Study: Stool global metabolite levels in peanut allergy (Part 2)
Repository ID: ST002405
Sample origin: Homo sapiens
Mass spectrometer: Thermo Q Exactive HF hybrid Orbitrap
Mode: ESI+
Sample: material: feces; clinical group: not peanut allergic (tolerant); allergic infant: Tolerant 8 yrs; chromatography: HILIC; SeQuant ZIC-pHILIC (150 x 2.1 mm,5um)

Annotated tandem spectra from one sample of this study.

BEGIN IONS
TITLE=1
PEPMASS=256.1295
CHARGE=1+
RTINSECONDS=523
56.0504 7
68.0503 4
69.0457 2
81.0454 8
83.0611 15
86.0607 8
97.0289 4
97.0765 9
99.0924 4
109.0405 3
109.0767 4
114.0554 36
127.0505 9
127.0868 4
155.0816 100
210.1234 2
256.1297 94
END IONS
Composition C11H18N3O4+; not identified further. Class: Carboxylic acids and derivatives. (p = 0.96).
Fragment ions: 56.0504 = C3H6N+ | 81.0454 = C4H5N2+ | 83.0611 = C4H7N2+ | 86.0607 = C4H8NO+ | 97.0289 = C5H5O2+ | 97.0765 = C5H9N2+ | 99.0924 = C5H11N2+ | 109.0767 = C6H9N2+ | 114.0554 = C5H8NO2+ | 127.0505 = C5H7N2O2+ | 127.0868 = C6H11N2O+ | 155.0816 = C7H11N2O2+ | 256.1297 = C11H18N3O4+ precursor

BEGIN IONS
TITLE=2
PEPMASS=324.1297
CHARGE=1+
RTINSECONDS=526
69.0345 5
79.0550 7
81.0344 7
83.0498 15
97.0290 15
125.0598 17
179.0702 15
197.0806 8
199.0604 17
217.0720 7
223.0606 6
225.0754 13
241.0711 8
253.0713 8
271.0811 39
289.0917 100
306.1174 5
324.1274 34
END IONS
C12H22NO9+; most likely C12H18O9 as [M+NH4]+. No structure assigned. (p = 0.98).
Fragment ions: 69.0345 = C4H5O+ | 79.0550 = C6H7+ | 81.0344 = C5H5O+ | 83.0498 = C5H7O+ | 97.0290 = C5H5O2+ | 125.0598 = C7H9O2+ | 179.0702 = C10H11O3+ | 197.0806 = C10H13O4+ | 199.0604 = C9H11O5+ | 217.0720 = C9H13O6+ | 223.0606 = C11H11O5+ | 225.0754 = C11H13O5+ loss of CH9NO4 | 241.0711 = C11H13O6+ loss of CH9NO3 | 253.0713 = C12H13O6+ loss of H9NO3 | 271.0811 = C12H15O7+ loss of 2 H2O + NH3 | 289.0917 = C12H17O8+ loss of H2O + NH3 | 306.1174 = C12H20NO8+ loss of H2O | 324.1274 = C12H22NO9+ precursor

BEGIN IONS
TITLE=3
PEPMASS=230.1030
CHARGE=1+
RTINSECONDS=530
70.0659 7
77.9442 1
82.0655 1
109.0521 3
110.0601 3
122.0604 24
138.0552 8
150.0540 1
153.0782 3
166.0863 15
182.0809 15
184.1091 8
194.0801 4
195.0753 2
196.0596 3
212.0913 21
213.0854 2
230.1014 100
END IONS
Composition C10H16NO5+; not identified further. (p = 0.98).
Fragment ions: 70.0659 = C4H8N+ | 109.0521 = C6H7NO+• | 110.0601 = C6H8NO+ | 122.0604 = C7H8NO+ | 138.0552 = C7H8NO2+ loss of C3H8O3 | 153.0782 = C8H11NO2+• | 166.0863 = C9H12NO2+ loss of CH2O2 + H2O | 182.0809 = C9H12NO3+ loss of CH4O2 | 212.0913 = C10H14NO4+ loss of H2O | 230.1014 = C10H16NO5+ precursor

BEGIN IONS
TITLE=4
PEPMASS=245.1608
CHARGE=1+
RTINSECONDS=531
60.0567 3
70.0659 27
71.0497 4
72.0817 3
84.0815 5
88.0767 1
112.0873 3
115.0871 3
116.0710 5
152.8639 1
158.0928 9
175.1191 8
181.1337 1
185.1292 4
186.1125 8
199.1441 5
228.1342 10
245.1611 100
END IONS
Level 3: C10H20N4O3 | [M+H]+ | C4:0 N-Acyl Arginine or isomer | CCCC(=O)NC(CCCN=C(N)N)C(=O)O.
Fragment ions: 70.0659 = C4H8N+ | 71.0497 = C4H7O+ | 72.0817 = C4H10N+ | 88.0767 = C4H10NO+ | 112.0873 = C5H10N3+ | 115.0871 = C5H11N2O+ | 116.0710 = C5H10NO2+ | 158.0928 = C6H12N3O2+ loss of C4H9NO | 175.1191 = C6H15N4O2+ loss of C4H6O | 185.1292 = C9H17N2O2+ loss of CH4N2O | 186.1125 = C9H16NO3+ loss of CH5N3 | 228.1342 = C10H18N3O3+ loss of NH3 | 245.1611 = C10H21N4O3+ precursor

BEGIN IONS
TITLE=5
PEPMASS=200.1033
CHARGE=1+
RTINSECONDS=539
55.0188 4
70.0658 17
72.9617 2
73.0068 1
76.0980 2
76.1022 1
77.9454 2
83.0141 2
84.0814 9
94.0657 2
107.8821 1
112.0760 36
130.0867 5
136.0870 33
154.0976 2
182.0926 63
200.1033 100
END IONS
Composition C8H14N3O3+; not identified further. Class: Carboxylic acids and derivatives. (p = 0.99).
Fragment ions: 55.0188 = C3H3O+ | 70.0658 = C4H8N+ | 84.0814 = C5H10N+ | 112.0760 = C6H10NO+ loss of C2H4N2O2 | 130.0867 = C6H12NO2+ loss of C2H2N2O | 136.0870 = C7H10N3+ loss of CH2O2 + H2O | 182.0926 = C8H12N3O2+ loss of H2O | 200.1033 = C8H14N3O3+ precursor

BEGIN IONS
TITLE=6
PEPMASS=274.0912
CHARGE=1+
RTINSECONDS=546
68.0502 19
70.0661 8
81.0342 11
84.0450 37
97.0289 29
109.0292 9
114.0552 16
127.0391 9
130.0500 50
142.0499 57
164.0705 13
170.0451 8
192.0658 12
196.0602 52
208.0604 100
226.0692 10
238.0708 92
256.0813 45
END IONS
Unassigned.

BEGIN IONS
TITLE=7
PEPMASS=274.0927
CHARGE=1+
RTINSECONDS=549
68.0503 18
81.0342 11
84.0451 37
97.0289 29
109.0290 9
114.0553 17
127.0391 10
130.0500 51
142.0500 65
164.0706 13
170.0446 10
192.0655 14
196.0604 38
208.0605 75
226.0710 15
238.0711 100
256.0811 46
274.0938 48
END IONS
Composition C11H16NO7+; not identified further. (p = 0.99).
Fragment ions: 68.0503 = C4H6N+ | 81.0342 = C5H5O+ | 84.0451 = C4H6NO+ | 97.0289 = C5H5O2+ | 109.0290 = C6H5O2+ | 114.0553 = C5H8NO2+ | 127.0391 = C6H7O3+ | 130.0500 = C5H8NO3+ | 142.0500 = C6H8NO3+ | 164.0706 = C9H10NO2+ | 170.0446 = C7H8NO4+ | 192.0655 = C10H10NO3+ loss of CH6O4 | 196.0604 = C9H10NO4+ loss of C2H6O3 | 208.0605 = C10H10NO4+ loss of CH6O3 | 226.0710 = C10H12NO5+ loss of CH4O2 | 238.0711 = C11H12NO5+ loss of 2 H2O | 256.0811 = C11H14NO6+ loss of H2O | 274.0938 = C11H16NO7+ precursor

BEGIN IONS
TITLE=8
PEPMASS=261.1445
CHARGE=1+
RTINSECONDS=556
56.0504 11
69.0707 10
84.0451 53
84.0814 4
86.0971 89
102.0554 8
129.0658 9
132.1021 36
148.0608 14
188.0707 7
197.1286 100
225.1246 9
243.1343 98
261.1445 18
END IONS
C11H21N2O5+; most likely C11H20N2O5 as [M+H]+. No structure assigned. Class: Carboxylic acids and derivatives. (p = 0.97).
Fragment ions: 56.0504 = C3H6N+ | 69.0707 = C5H9+ | 84.0451 = C4H6NO+ | 84.0814 = C5H10N+ | 86.0971 = C5H12N+ | 102.0554 = C4H8NO2+ | 129.0658 = C5H9N2O2+ | 132.1021 = C6H14NO2+ | 148.0608 = C5H10NO4+ | 197.1286 = C10H17N2O2+ loss of CH2O2 + H2O | 225.1246 = C11H17N2O3+ loss of 2 H2O | 243.1343 = C11H19N2O4+ loss of H2O | 261.1445 = C11H21N2O5+ precursor
Candidates for C11H20N2O5 [M+H]+, with the chance of each: glutamylisoleucine, CCC(C)C(NC(=O)C(N)CCC(=O)O)C(=O)O, p=0.43 | Glu-Leu, CC(C)CC(NC(=O)C(N)CCC(=O)O)C(=O)O, p=0.03 | gamma-Glu-Ile, CCC(C)C(NC(=O)CCC(N)C(=O)O)C(=O)O, p=0.03 | not listed, p=0.51

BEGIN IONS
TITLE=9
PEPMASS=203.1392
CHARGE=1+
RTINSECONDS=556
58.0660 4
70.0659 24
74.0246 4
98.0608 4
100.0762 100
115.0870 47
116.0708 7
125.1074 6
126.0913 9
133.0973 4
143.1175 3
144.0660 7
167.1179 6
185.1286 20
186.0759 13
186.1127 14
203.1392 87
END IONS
C9H19N2O3+; most likely C9H18N2O3 as [M+H]+. No structure assigned. Class: Carboxylic acids and derivatives. (p = 0.78).
Fragment ions: 70.0659 = C4H8N+ | 100.0762 = C5H10NO+ | 115.0870 = C5H11N2O+ loss of C4H8O2 | 116.0708 = C5H10NO2+ loss of C4H9NO | 125.1074 = C7H13N2+ loss of C2H6O3 | 126.0913 = C7H12NO+ loss of C2H7NO2 | 133.0973 = C5H13N2O2+ loss of C4H6O | 144.0660 = C6H10NO3+ loss of C3H9N | 167.1179 = C9H15N2O+ loss of 2 H2O | 185.1286 = C9H17N2O2+ loss of H2O | 186.1127 = C9H16NO3+ loss of NH3 | 203.1392 = C9H19N2O3+ precursor

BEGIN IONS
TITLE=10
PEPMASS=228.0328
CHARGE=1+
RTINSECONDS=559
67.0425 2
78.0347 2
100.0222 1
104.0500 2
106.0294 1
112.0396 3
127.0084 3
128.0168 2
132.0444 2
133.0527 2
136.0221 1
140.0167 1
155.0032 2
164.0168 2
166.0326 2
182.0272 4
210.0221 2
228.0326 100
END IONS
C9H10NO4S+; most likely C9H9NO4S as [M+H]+. No structure assigned. (p = 0.73).
Fragment ions: 78.0347 = C5H4N+ | 100.0222 = C4H6NS+ | 104.0500 = C7H6N+ | 106.0294 = C6H4NO+ | 112.0396 = C5H6NO2+ | 127.0084 = C5H5NOS+• | 128.0168 = C5H6NOS+ | 132.0444 = C8H6NO+ loss of CH4O3S | 133.0527 = C8H7NO+• | 136.0221 = C7H6NS+ loss of C2H4O4 | 140.0167 = C6H6NOS+ loss of C3H4O3 | 155.0032 = C6H5NO2S+• | 164.0168 = C8H6NOS+ loss of CH2O2 + H2O | 166.0326 = C8H8NOS+ loss of CH2O3 | 182.0272 = C8H8NO2S+ loss of CH2O2 | 210.0221 = C9H8NO3S+ loss of H2O | 228.0326 = C9H10NO4S+ precursor

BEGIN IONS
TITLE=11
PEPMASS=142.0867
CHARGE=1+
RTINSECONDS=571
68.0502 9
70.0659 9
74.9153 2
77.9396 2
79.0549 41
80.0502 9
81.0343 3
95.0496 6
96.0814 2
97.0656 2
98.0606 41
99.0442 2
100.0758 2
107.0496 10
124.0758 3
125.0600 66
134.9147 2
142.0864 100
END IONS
Composition C7H12NO2+; not identified further. (p = 0.91).
Fragment ions: 68.0502 = C4H6N+ loss of C3H6O2 | 70.0659 = C4H8N+ loss of C3H4O2 | 79.0549 = C6H7+ loss of CH5NO2 | 80.0502 = C5H6N+ loss of C2H6O2 | 81.0343 = C5H5O+ loss of C2H7NO | 95.0496 = C6H7O+ loss of CH5NO | 98.0606 = C5H8NO+ loss of C2H4O | 107.0496 = C7H7O+ loss of H2O + NH3 | 124.0758 = C7H10NO+ loss of H2O | 125.0600 = C7H9O2+ loss of NH3 | 142.0864 = C7H12NO2+ precursor

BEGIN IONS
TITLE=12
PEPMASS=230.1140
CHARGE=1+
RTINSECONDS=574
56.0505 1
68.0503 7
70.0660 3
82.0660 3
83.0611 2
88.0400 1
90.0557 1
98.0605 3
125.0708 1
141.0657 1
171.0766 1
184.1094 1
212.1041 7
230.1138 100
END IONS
Composition C9H16N3O4+; not identified further. (p = 0.99).
Fragment ions: 56.0505 = C3H6N+ | 68.0503 = C4H6N+ | 70.0660 = C4H8N+ | 82.0660 = C5H8N+ | 83.0611 = C4H7N2+ | 88.0400 = C3H6NO2+ | 90.0557 = C3H8NO2+ | 98.0605 = C5H8NO+ | 125.0708 = C6H9N2O+ | 141.0657 = C6H9N2O2+ loss of C3H7NO2 | 171.0766 = C7H11N2O3+ loss of C2H5NO | 184.1094 = C8H14N3O2+ loss of CH2O2 | 212.1041 = C9H14N3O3+ loss of H2O | 230.1138 = C9H16N3O4+ precursor

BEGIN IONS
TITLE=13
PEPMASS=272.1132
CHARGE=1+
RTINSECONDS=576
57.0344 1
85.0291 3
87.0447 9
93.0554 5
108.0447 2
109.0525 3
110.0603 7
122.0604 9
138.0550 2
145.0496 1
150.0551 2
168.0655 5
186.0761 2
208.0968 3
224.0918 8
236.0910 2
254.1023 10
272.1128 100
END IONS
Ion formula probably C12H18NO6+. (p = 0.71).
Fragment ions: 57.0344 = C3H5O+ | 85.0291 = C4H5O2+ | 87.0447 = C4H7O2+ | 93.0554 = C3H9O3+ | 108.0447 = C6H6NO+ | 109.0525 = C6H7NO+• | 110.0603 = C6H8NO+ | 122.0604 = C7H8NO+ | 138.0550 = C7H8NO2+ | 145.0496 = C6H9O4+ | 150.0551 = C8H8NO2+ | 168.0655 = C8H10NO3+ | 186.0761 = C8H12NO4+ loss of C4H6O2 | 208.0968 = C11H14NO3+ loss of CH2O2 + H2O | 224.0918 = C11H14NO4+ loss of CH4O2 | 236.0910 = C12H14NO4+ loss of 2 H2O | 254.1023 = C12H16NO5+ loss of H2O | 272.1128 = C12H18NO6+ precursor

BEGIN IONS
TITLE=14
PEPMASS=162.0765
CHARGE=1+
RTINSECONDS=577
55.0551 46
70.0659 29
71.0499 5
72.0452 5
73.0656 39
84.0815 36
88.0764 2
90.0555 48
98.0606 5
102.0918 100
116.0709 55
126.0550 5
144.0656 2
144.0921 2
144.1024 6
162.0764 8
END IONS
C6H12NO4+; most likely C6H11NO4 as [M+H]+. No structure assigned. Class: Carboxylic acids and derivatives. (p = 0.96).
Fragment ions: 55.0551 = C4H7+ | 70.0659 = C4H8N+ loss of C2H4O4 | 71.0499 = C4H7O+ loss of C2H5NO3 | 72.0452 = C3H6NO+ loss of C3H6O3 | 73.0656 = C4H9O+ loss of C2H3NO3 | 84.0815 = C5H10N+ loss of CH2O4 | 90.0555 = C3H8NO2+ loss of C3H4O2 | 98.0606 = C5H8NO+ loss of CH2O2 + H2O | 116.0709 = C5H10NO2+ loss of CH2O2 | 126.0550 = C6H8NO2+ loss of 2 H2O | 162.0764 = C6H12NO4+ precursor

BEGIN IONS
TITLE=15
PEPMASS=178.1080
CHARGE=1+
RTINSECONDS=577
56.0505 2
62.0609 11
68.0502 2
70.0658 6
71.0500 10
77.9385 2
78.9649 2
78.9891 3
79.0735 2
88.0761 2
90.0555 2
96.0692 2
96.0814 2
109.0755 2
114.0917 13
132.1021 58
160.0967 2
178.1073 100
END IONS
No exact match. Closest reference: a known compound, CC(NCC(O)C(O)CO)C(=O)O ([M+H]+ 194.1023), shifted by -15.9949 (-O). That gives C7H15NO4 ([M+H]+). The link is tentative.
Fragment ions: 56.0505 = C3H6N+ | 70.0658 = C4H8N+ | 71.0500 = C4H7O+ | 88.0761 = C4H10NO+ loss of C3H6O3 | 90.0555 = C3H8NO2+ loss of C4H8O2 | 96.0814 = C6H10N+ loss of CH6O4 | 114.0917 = C6H12NO+ loss of CH2O2 + H2O | 132.1021 = C6H14NO2+ loss of CH2O2 | 160.0967 = C7H14NO3+ loss of H2O | 178.1073 = C7H16NO4+ precursor

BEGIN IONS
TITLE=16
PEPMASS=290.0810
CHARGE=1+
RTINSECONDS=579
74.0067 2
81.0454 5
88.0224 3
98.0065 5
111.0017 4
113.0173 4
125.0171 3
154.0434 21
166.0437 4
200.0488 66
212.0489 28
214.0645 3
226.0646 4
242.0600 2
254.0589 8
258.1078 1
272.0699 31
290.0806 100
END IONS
Ion formula probably C10H16N3O5S+. (p = 0.53).
Fragment ions: 81.0454 = C4H5N2+ | 88.0224 = C3H6NS+ | 98.0065 = C4H4NS+ | 111.0017 = C4H3N2S+ | 113.0173 = C4H5N2S+ | 154.0434 = C6H8N3S+ | 166.0437 = C7H8N3S+ | 200.0488 = C7H10N3O2S+ loss of C3H6O3 | 212.0489 = C8H10N3O2S+ loss of C2H6O3 | 214.0645 = C8H12N3O2S+ loss of C2H4O3 | 226.0646 = C9H12N3O2S+ loss of CH2O2 + H2O | 254.0589 = C10H12N3O3S+ loss of 2 H2O | 272.0699 = C10H14N3O4S+ loss of H2O | 290.0806 = C10H16N3O5S+ precursor

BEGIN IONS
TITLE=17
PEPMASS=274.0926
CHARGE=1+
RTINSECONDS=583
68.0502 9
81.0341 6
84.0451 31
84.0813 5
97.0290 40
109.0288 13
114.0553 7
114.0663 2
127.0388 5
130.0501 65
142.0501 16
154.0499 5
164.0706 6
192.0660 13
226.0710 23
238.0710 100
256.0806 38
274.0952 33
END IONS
Composition C11H16NO7+; not identified further. Class: Carboxylic acids and derivatives. (p = 0.99).
Fragment ions: 68.0502 = C4H6N+ | 81.0341 = C5H5O+ | 84.0451 = C4H6NO+ | 84.0813 = C5H10N+ | 97.0290 = C5H5O2+ | 109.0288 = C6H5O2+ | 114.0553 = C5H8NO2+ | 127.0388 = C6H7O3+ | 130.0501 = C5H8NO3+ | 142.0501 = C6H8NO3+ | 154.0499 = C7H8NO3+ | 164.0706 = C9H10NO2+ | 192.0660 = C10H10NO3+ loss of CH6O4 | 226.0710 = C10H12NO5+ loss of CH4O2 | 238.0710 = C11H12NO5+ loss of 2 H2O | 274.0952 = C11H16NO7+ precursor
Candidates for C11H17NO8 [M+H-H2O]+, with the chance of each: N-Fructosyl pyroglutamate, O=C(O)C1CCC(=O)N1CC1(O)OC(CO)C(O)C1O, p=0.12 | O=C(O)C1CCC(=O)N1CC1(O)OCC(O)C(O)C1O, p=0.07 | O=C(CN1C(=O)CCC1C(=O)O)C(O)C(O)C(O)CO, p=0.04 | not listed, p=0.77

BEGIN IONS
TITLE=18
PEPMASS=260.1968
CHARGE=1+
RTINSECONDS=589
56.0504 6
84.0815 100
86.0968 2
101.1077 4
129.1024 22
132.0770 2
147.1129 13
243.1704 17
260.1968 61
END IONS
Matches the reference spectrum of H-Lys-Leu-OH. Formula C12H25N3O3, ion [M+H]+, structure CC(C)CC(NC(=O)C(N)CCCCN)C(=O)O. Regioisomers cannot be ruled out by MS2. Class: Organic acids and derivatives > Carboxylic acids and derivatives.
Fragment ions: 56.0504 = C3H6N+ | 84.0815 = C5H10N+ | 86.0968 = C5H12N+ | 101.1077 = C5H13N2+ | 129.1024 = C6H13N2O+ | 147.1129 = C6H15N2O2+ | 243.1704 = C12H23N2O3+ loss of NH3 | 260.1968 = C12H26N3O3+ precursor

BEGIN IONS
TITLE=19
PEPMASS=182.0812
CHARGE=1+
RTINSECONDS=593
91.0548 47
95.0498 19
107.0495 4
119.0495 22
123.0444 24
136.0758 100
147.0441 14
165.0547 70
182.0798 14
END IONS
C9H11NO3, seen as [M+H]+; assigned to Tyrosine, NC(Cc1ccc(O)cc1)C(=O)O. Class: Carboxylic acids and derivatives. (p = 0.90).
Fragment ions: 91.0548 = C7H7+ benzyl/tropylium | 95.0498 = C6H7O+ (*c1ccc(O)cc1) | 119.0495 = C8H7O+ loss of CH5NO2 | 123.0444 = C7H7O2+ loss of C2H5NO | 136.0758 = C8H10NO+ tyrosine immonium | 147.0441 = C9H7O2+ loss of H2O + NH3 | 165.0547 = C9H9O3+ loss of NH3 | 182.0798 = C9H12NO3+ precursor
Candidates for C9H11NO3 [M+H]+, with the chance of each: Tyrosine, NC(Cc1ccc(O)cc1)C(=O)O, p=0.90 | not listed, p=0.10

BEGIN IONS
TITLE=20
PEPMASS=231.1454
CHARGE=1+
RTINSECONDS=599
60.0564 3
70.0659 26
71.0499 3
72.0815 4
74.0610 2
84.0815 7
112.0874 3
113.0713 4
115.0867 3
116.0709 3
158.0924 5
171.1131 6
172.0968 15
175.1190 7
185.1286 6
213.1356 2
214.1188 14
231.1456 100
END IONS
C9H19N4O3+; most likely C9H18N4O3 as [M+H]+. No structure assigned. Class: Carboxylic acids and derivatives. (p = 0.96).
Fragment ions: 70.0659 = C4H8N+ | 71.0499 = C4H7O+ | 72.0815 = C4H10N+ | 74.0610 = C3H8NO+ | 84.0815 = C5H10N+ | 112.0874 = C5H10N3+ | 113.0713 = C5H9N2O+ | 115.0867 = C5H11N2O+ | 116.0709 = C5H10NO2+ | 158.0924 = C6H12N3O2+ loss of C3H7NO | 171.1131 = C8H15N2O2+ loss of CH4N2O | 172.0968 = C8H14NO3+ loss of CH5N3 | 175.1190 = C6H15N4O2+ loss of C3H4O | 213.1356 = C9H17N4O2+ loss of H2O | 214.1188 = C9H16N3O3+ loss of NH3 | 231.1456 = C9H19N4O3+ precursor
